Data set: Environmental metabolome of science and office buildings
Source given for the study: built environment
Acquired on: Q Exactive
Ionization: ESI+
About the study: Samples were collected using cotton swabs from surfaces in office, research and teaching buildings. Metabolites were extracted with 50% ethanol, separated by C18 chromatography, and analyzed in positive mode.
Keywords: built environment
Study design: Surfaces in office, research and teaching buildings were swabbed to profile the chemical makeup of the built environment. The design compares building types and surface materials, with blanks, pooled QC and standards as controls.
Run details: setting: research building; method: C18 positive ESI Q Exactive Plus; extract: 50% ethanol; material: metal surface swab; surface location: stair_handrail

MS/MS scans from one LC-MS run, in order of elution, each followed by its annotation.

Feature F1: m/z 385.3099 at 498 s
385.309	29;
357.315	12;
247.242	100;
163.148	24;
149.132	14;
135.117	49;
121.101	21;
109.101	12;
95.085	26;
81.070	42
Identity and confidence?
Best ion formula, uncertain: C26H41O2+.
Fragment ions: 81.070 C6H9+; 95.085 C7H11+; 109.101 C8H13+; 121.101 C9H13+; 135.117 C10H15+; 149.132 C11H17+; 163.148 C12H19+; 247.242 C18H31+; 357.315 C25H41O+ (loss of CO); 385.309 C26H41O2+ (precursor)

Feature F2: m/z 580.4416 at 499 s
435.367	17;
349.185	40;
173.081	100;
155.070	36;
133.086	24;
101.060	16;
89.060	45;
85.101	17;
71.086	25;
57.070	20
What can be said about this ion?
Likely formula C30H58O9 ([M+NH4]+, ion C30H62NO9+).
Candidates for C30H58O9 [M+NH4]+, with the chance of each: 0.20 CCCCCCCCCCCCCCOCCOCCOCCOCCOCCOC(=O)CCCCC(=O)O (in silico); 0.80 not listed
Fragment ions: 57.070 C4H9+; 71.086 C5H11+; 85.101 C6H13+; 89.060 C4H9O2+; 101.060 C5H9O2+; 133.086 C6H13O3+; 155.070 C8H11O3+; 173.081 C8H13O4+; 435.367 C24H51O6+

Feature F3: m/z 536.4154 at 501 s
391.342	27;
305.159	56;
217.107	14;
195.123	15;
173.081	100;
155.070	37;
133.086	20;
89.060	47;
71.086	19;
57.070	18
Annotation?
Likely formula C28H54O8 ([M+NH4]+, ion C28H58NO8+). Likely class: Fatty Acyls.
Candidates for C28H54O8 [M+NH4]+, with the chance of each: 0.18 CCCCCCCCCCCCCCOCCOCCOCCOCCOC(=O)CCCCC(=O)O (in silico); 0.82 not listed
Fragment ions: 57.070 C4H9+; 71.086 C5H11+; 155.070 C8H11O3+; 173.081 C8H13O4+; 195.123 C8H19O5+; 217.107 C10H17O5+; 391.342 C22H47O5+

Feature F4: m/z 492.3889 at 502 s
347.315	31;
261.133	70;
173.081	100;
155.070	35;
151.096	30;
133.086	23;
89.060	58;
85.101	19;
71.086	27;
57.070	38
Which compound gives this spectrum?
Likely formula C26H50O7 ([M+NH4]+, ion C26H54NO7+).
Candidates for C26H50O7 [M+NH4]+, with the chance of each: 0.16 CCCCCCCCCCCCCCOCCOCCOCCOC(=O)CCCCC(=O)O (in silico); 0.84 not listed
Fragment ions: 57.070 C4H9+; 71.086 C5H11+; 85.101 C6H13+; 151.096 C6H15O4+; 155.070 C8H11O3+; 173.081 C8H13O4+; 261.133 C12H21O6+; 347.315 C20H43O4+

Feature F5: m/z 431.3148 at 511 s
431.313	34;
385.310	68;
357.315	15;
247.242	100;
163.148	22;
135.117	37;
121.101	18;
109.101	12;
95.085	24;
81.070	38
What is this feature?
Best ion formula, uncertain: C27H43O4+.
Fragment ions: 81.070 C6H9+; 95.085 C7H11+; 109.101 C8H13+; 121.101 C9H13+; 135.117 C10H15+; 163.148 C12H19+; 247.242 C18H31+; 357.315 C25H41O+ (loss of C2H2O3); 385.310 C26H41O2+ (loss of CH2O2); 431.313 C27H43O4+ (precursor)

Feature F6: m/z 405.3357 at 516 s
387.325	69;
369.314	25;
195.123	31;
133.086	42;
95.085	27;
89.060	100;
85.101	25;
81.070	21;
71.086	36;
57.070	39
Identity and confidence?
Composition C26H45O3+; not identified further.
Fragment ions: 57.070 C4H9+; 71.086 C5H11+; 81.070 C6H9+; 85.101 C6H13+; 95.085 C7H11+; 369.314 C26H41O+ (loss of 2 H2O); 387.325 C26H43O2+ (loss of H2O)

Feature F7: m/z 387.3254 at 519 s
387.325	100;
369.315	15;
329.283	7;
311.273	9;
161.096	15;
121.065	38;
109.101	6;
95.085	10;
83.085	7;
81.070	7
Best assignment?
Composition C26H43O2+; not identified further. Possibly an in-source product of F6.
Fragment ions: 81.070 C6H9+; 83.085 C6H11+; 95.085 C7H11+; 109.101 C8H13+; 121.065 C8H9O+; 161.096 C11H13O+; 311.273 C23H35+ (loss of C3H8O2); 329.283 C23H37O+ (loss of C3H6O); 369.315 C26H41O+ (loss of H2O); 387.325 C26H43O2+ (precursor)

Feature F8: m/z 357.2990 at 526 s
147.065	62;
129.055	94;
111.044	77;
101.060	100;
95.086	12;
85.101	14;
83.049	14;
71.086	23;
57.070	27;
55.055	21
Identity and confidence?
Likely formula C21H40O4 ([M+H]+, ion C21H41O4+).
Fragment ions: 55.055 C4H7+; 57.070 C4H9+; 71.086 C5H11+; 83.049 C5H7O+; 85.101 C6H13+; 95.086 C7H11+; 101.060 C5H9O2+; 111.044 C6H7O2+; 129.055 C6H9O3+; 147.065 C6H11O4+

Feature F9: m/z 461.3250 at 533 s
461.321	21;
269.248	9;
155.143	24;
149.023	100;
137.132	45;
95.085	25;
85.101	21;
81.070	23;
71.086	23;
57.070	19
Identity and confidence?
Composition C28H45O5+; not identified further.
Fragment ions: 57.070 C4H9+; 71.086 C5H11+; 81.070 C6H9+; 85.101 C6H13+; 95.085 C7H11+; 137.132 C10H17+; 149.023 C8H5O3+; 155.143 C10H19O+; 269.248 C17H33O2+; 461.321 C28H45O5+ (precursor)

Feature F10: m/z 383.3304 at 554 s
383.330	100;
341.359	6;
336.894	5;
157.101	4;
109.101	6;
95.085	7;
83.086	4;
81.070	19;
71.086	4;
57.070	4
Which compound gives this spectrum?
Likely formula C27H42O ([M+H]+, ion C27H43O+).
Candidates for C27H42O [M+H]+, with the chance of each: 0.07 3,5-cholestadien-7-one, CC(C)CCCC(C)C1CCC2C3C(=O)C=C4C=CCCC4(C)C3CCC12C; 0.06 CC(C)CCCC(C)C1CCC2C3=CC=C4CC(=O)CCC4(C)C3CCC21C; 0.87 not listed
Fragment ions: 57.070 C4H9+; 71.086 C5H11+; 81.070 C6H9+; 83.086 C6H11+; 95.085 C7H11+; 109.101 C8H13+; 157.101 C12H13+; 383.330 C27H43O+ (precursor)
